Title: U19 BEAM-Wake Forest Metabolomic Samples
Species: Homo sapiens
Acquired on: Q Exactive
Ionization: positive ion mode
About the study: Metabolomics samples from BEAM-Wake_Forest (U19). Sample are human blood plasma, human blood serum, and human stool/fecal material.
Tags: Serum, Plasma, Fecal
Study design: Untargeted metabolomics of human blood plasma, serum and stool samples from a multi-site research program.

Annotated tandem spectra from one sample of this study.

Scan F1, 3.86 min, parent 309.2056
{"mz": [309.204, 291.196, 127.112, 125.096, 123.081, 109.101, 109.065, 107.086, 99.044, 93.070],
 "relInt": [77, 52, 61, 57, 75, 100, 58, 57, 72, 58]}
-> Unknown.

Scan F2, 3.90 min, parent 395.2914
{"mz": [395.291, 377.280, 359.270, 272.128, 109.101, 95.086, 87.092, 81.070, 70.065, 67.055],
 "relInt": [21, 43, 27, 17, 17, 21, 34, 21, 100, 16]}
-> Main product ions: 377.280 C22H37N2O3+, 87.092 C4H11N2+, 70.065 C4H8N+. Ion formula C22H39N2O4+; adduct and structure open. Estimated probability 0.97.

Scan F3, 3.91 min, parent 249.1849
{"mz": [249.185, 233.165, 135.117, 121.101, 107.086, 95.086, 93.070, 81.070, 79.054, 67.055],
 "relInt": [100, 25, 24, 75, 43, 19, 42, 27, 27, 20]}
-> Main product ions: 121.101 C9H13+, 107.086 C8H11+, 93.070 C7H9+. Ion formula C16H25O2+; adduct and structure open. Estimated probability 1.00.

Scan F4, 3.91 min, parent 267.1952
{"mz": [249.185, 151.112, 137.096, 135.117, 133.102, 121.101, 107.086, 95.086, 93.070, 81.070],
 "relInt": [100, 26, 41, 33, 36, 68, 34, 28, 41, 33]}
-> Main product ions: 249.185 C16H25O2+, 137.096 C9H13O+, 133.102 C10H13+, 121.101 C9H13+, 107.086 C8H11+, 93.070 C7H9+. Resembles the [M+H-2H2O]+ spectrum of FA 18:2;O3 (m/z 293.2111); the precursor differs by -C2H2. That gives C16H27O3+. The link is tentative.

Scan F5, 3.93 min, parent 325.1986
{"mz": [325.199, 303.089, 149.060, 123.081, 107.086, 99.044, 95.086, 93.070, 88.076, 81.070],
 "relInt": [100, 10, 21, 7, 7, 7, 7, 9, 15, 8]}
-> Likely formula C16H30O5 ([M+Na]+, ion C16H30NaO5+). Another ion of the same compound would help confirm this. Estimated probability 0.92.

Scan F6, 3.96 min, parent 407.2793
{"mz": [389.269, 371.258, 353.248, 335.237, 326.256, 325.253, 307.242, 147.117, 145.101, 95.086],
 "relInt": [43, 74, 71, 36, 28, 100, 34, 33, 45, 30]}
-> Likely formula C24H38O5 ([M+H]+, ion C24H39O5+). Likely class: Steroids and steroid derivatives. Estimated probability 0.99.

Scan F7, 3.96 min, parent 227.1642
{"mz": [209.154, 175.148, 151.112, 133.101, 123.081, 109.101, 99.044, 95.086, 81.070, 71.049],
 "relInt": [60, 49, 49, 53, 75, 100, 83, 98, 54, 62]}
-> Fragments: 109.101 C8H13+, 99.044 C5H7O2+, 95.086 C7H11+. Likely formula C13H22O3 ([M+H]+, ion C13H23O3+). Estimated probability 0.92.

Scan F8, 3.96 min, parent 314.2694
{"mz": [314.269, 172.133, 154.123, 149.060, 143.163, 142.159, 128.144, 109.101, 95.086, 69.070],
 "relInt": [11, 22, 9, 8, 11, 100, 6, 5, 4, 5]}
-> Assigned ions: 172.133 C9H18NO2+, 154.123 C9H16NO+, 142.159 C9H20N+. Ion formula C18H36NO3+; adduct and structure open. Estimated probability 0.99.

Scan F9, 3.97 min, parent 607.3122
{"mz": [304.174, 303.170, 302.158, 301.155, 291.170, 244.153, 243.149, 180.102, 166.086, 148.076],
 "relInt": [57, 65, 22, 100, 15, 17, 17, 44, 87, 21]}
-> Ion formula C33H43N4O7+; adduct and structure open. Likely class: Tetrapyrroles and derivatives. Estimated probability 0.97.

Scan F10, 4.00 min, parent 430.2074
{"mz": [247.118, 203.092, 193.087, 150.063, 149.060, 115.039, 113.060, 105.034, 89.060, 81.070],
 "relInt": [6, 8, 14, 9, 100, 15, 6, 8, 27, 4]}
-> Fragment formulas: 149.060 C9H9O2+, 89.060 C4H9O2+. Likely formula C20H28O9 ([M+NH4]+, ion C20H32NO9+). Likely class: Benzene and substituted derivatives. Estimated probability 0.93.
Candidates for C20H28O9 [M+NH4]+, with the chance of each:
- O=C(CCCC(=O)OCCOCCOC(=O)c1ccccc1)OCCOCCO (in silico) 0.13
- something else 0.87

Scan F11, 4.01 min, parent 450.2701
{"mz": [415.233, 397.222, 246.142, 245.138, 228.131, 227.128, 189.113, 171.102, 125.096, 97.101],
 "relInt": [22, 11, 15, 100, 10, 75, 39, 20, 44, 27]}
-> Peaks explained: 245.138 C12H21O5+, 227.128 C12H19O4+. Tentative composition C21H40NO9+.

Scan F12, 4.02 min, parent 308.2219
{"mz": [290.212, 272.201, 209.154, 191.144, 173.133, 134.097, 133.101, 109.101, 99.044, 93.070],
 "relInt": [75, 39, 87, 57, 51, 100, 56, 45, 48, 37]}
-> Main product ions: 209.154 C13H21O2+, 134.097 C9H12N+. Ion formula C18H30NO3+; adduct and structure open. Estimated probability 0.98.

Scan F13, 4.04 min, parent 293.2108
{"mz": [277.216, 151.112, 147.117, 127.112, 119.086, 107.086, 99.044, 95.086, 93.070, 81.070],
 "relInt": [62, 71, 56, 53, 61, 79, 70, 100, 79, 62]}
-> Main product ions: 151.112 C10H15O+, 107.086 C8H11+, 99.044 C5H7O2+, 95.086 C7H11+, 93.070 C7H9+, 81.070 C6H9+. Ion formula C18H29O3+; adduct and structure open. Estimated probability 1.00.

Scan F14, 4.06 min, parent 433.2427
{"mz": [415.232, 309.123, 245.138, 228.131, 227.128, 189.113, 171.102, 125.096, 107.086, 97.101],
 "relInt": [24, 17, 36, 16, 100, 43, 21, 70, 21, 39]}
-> Peaks explained: 415.232 C21H35O8+, 245.138 C12H21O5+, 227.128 C12H19O4+, 189.113 C9H17O4+, 125.096 C8H13O+, 97.101 C7H13+. Tentative composition C21H37O9+.

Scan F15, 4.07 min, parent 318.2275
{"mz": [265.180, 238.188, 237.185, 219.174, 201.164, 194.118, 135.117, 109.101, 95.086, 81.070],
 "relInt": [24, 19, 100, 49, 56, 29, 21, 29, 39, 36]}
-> Likely formula C16H28O5 ([M+NH4]+, ion C16H32NO5+). Estimated probability 0.99.

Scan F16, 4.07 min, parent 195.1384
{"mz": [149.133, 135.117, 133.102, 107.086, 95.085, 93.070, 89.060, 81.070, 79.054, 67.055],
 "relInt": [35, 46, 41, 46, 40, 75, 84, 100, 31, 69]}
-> Fragment formulas: 107.086 C8H11+, 93.070 C7H9+, 81.070 C6H9+, 67.055 C5H7+. Ion formula C12H19O2+; adduct and structure open. Estimated probability 1.00.

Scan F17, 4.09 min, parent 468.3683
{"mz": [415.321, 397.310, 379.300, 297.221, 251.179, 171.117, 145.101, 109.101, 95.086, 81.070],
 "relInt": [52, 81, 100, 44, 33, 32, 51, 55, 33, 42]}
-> Fragments: 397.310 C27H41O2+, 379.300 C27H39O+. Likely formula C27H46O5 ([M+NH4]+, ion C27H50NO5+). Likely class: Steroids and steroid derivatives. Estimated probability 0.94.

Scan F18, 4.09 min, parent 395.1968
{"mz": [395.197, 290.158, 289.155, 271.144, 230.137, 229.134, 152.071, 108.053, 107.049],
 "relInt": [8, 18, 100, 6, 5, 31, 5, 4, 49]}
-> Assigned ions: 289.155 C16H21N2O3+, 107.049 C7H7O+. Likely formula C23H26N2O4 ([M+H]+, ion C23H27N2O4+). Estimated probability 0.97.

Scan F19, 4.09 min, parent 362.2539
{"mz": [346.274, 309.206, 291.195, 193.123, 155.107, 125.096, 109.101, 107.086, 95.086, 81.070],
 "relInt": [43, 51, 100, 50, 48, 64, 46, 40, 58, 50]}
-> Peaks explained: 309.206 C18H29O4+, 291.195 C18H27O3+, 193.123 C12H17O2+, 125.096 C8H13O+, 95.086 C7H11+, 81.070 C6H9+. Likely formula C18H32O6 ([M+NH4]+, ion C18H36NO6+). Estimated probability 0.96.

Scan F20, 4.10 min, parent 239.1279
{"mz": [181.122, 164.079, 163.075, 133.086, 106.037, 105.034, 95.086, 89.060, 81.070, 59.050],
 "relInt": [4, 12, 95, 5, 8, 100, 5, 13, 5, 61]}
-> Fragments: 163.075 C10H11O2+, 133.086 C6H13O3+, 105.034 C7H5O+, 95.086 C7H11+, 89.060 C4H9O2+, 59.050 C3H7O+. Likely formula C13H18O4 ([M+H]+, ion C13H19O4+). Likely class: Benzene and substituted derivatives. Estimated probability 0.97.
Candidates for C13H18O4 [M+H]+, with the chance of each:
- 1-(2-hydroxypropoxy)propan-2-yl benzoate, CC(O)COCC(C)OC(=O)c1ccccc1 0.10
- something else 0.90

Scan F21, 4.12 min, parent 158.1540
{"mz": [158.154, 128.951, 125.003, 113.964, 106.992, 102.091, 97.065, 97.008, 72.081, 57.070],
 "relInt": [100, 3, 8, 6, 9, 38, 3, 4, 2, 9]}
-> Assigned ions: 102.091 C5H12NO+, 72.081 C4H10N+, 57.070 C4H9+. Ion formula C9H20NO+; adduct and structure open. Estimated probability 1.00.

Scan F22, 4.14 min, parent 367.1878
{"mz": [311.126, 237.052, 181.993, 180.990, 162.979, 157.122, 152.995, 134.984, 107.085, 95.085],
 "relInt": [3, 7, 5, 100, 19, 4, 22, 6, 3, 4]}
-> Fragment formulas: 180.990 C4H6O6P+, 152.995 C3H6O5P+. Likely formula C16H31O7P ([M+H]+, ion C16H32O7P+). Likely class: Organic phosphonic acids and derivatives. Estimated probability 0.91.
Candidates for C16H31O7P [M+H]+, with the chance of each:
- CCCCOC(=O)CC(C(=O)O)P(=O)(OCCCC)OCCCC (in silico) 0.07
- CCCCOC(=O)CC(C(=O)OCCCC)P(=O)(OCC)OCC (in silico) 0.05
- something else 0.88

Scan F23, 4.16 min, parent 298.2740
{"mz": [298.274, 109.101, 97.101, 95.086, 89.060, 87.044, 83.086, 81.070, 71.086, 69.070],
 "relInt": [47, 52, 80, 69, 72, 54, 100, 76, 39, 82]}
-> Peaks explained: 97.101 C7H13+, 83.086 C6H11+, 81.070 C6H9+, 69.070 C5H9+. Ion formula C18H36NO2+; adduct and structure open. Estimated probability 1.00.

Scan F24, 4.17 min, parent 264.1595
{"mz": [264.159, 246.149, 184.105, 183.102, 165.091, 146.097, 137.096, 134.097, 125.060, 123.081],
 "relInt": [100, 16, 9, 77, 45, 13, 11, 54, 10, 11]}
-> Main product ions: 246.149 C15H20NO2+, 183.102 C10H15O3+, 165.091 C10H13O2+, 146.097 C10H12N+, 134.097 C9H12N+, 123.081 C8H11O+. Ion formula C15H22NO3+; adduct and structure open. Estimated probability 0.99.

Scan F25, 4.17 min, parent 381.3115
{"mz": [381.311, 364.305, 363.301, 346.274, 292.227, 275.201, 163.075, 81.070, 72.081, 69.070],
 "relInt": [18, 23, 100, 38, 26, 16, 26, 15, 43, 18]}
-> Main product ions: 363.301 C22H39N2O2+, 72.081 C4H10N+. Likely formula C22H40N2O3 ([M+H]+, ion C22H41N2O3+). Estimated probability 0.91.

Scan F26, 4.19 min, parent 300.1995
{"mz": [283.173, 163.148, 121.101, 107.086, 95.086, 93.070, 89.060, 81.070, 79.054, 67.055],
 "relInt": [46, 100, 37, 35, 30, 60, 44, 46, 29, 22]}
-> Assigned ions: 283.173 C16H27O2S+, 163.148 C12H19+, 93.070 C7H9+, 81.070 C6H9+. Ion formula C16H30NO2S+; adduct and structure open. Estimated probability 0.93.

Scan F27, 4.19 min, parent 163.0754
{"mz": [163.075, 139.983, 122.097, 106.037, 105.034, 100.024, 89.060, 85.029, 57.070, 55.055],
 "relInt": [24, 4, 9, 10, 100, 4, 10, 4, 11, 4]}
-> Assigned ions: 105.034 C7H5O+, 55.055 C4H7+. Ion formula C10H11O2+; adduct and structure open. Estimated probability 0.94.

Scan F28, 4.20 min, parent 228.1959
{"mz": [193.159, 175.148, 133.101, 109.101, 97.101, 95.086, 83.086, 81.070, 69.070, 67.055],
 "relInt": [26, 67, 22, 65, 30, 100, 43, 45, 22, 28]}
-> Main product ions: 175.148 C13H19+, 109.101 C8H13+, 97.101 C7H13+, 95.086 C7H11+, 83.086 C6H11+, 81.070 C6H9+. Ion formula C13H26NO2+; adduct and structure open. Estimated probability 1.00.

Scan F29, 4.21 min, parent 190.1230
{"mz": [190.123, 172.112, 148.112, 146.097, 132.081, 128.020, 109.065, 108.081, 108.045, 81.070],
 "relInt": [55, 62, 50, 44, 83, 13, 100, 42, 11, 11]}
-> Fragments: 172.112 C12H14N+, 132.081 C9H10N+, 109.065 C7H9O+. Likely formula C12H15NO ([M+H]+, ion C12H16NO+). Estimated probability 0.89.

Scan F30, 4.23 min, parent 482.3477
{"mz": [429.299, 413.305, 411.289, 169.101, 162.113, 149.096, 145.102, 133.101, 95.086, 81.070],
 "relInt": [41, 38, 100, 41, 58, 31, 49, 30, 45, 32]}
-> Peaks explained: 411.289 C27H39O3+, 162.113 C7H16NO3+, 145.102 C11H13+, 95.086 C7H11+. Ion formula C27H48NO6+; adduct and structure open. Estimated probability 0.95.

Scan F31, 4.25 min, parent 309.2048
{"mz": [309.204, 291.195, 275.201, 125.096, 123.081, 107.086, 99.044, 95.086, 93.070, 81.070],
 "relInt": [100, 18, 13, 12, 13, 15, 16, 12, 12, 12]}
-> Not annotated.

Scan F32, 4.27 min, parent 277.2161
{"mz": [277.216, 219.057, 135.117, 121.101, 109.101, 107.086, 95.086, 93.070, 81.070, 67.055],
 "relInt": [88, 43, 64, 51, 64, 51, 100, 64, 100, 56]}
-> Peaks explained: 135.117 C10H15+, 109.101 C8H13+, 95.086 C7H11+, 81.070 C6H9+. Ion formula C18H29O2+; adduct and structure open. Estimated probability 1.00.

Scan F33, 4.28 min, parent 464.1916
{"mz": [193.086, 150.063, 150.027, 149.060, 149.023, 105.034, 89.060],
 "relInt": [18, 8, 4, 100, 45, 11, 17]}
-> Fragment formulas: 193.086 C11H13O3+, 149.060 C9H9O2+, 149.023 C8H5O3+. Likely formula C23H26O9 ([M+NH4]+, ion C23H30NO9+). Likely class: Benzene and substituted derivatives. Estimated probability 0.99.
Candidates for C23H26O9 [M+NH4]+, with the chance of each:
- O=C(OCCOCCOC(=O)c1ccccc1C(=O)OCCOCCO)c1ccccc1 (in silico) 0.23
- something else 0.77

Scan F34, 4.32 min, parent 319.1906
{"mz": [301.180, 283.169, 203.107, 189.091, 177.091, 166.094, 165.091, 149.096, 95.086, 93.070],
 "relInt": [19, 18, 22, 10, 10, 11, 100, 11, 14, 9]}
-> Main product ions: 301.180 C19H25O3+, 283.169 C19H23O2+, 203.107 C13H15O2+, 165.091 C10H13O2+. Ion formula C19H27O4+; adduct and structure open. Estimated probability 1.00.

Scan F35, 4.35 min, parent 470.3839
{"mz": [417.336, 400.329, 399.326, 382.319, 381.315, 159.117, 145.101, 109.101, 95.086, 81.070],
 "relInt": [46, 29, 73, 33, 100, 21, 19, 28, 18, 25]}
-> Main product ions: 417.336 C27H45O3+, 399.326 C27H43O2+, 381.315 C27H41O+. Likely formula C27H48O5 ([M+NH4]+, ion C27H52NO5+). Likely class: Steroids and steroid derivatives. Estimated probability 0.99.
Candidates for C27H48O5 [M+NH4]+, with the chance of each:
- 5beta-Bufol, CC(CCCC(C)(O)CO)C1CCC2C3C(O)CC4CC(O)CCC4(C)C3CC(O)C12C 0.14
- 5b-Cholestane-3a,7a,12a,24,25-pentol, CC(CCC(O)C(C)(C)O)C1CCC2C3C(O)CC4CC(O)CCC4(C)C3CC(O)C12C 0.08
- 5b-Cholestane-3a,7a,12a,23R,25-pentol, CC(CC(O)CC(C)(C)O)C1CCC2C3C(O)CC4CC(O)CCC4(C)C3CC(O)C12C 0.05
- 5beta-cholestane-3alpha,7alpha,12alpha,24,26-pentol, CC(CO)C(O)CCC(C)C1CCC2C3C(O)CC4CC(O)CCC4(C)C3CC(O)C12C 0.04
- something else 0.69

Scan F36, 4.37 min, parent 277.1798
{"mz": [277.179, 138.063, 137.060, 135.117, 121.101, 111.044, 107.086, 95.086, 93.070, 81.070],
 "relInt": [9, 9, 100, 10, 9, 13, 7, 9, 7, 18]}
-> Fragments: 137.060 C8H9O2+, 135.117 C10H15+, 111.044 C6H7O2+, 81.070 C6H9+. Ion formula C17H25O3+; adduct and structure open. Possibly formed in the source. Estimated probability 1.00.

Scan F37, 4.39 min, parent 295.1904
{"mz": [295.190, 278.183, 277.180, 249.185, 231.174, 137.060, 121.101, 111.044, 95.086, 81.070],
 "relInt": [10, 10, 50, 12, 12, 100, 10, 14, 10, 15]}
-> Ion formula C17H27O4+; adduct and structure open. Possibly formed in the source. Estimated probability 0.99.

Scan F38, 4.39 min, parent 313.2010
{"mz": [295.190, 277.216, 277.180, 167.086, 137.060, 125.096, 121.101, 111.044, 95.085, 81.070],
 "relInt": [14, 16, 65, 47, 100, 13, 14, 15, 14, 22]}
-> Ion formula C17H29O5+; adduct and structure open. Estimated probability 0.99.
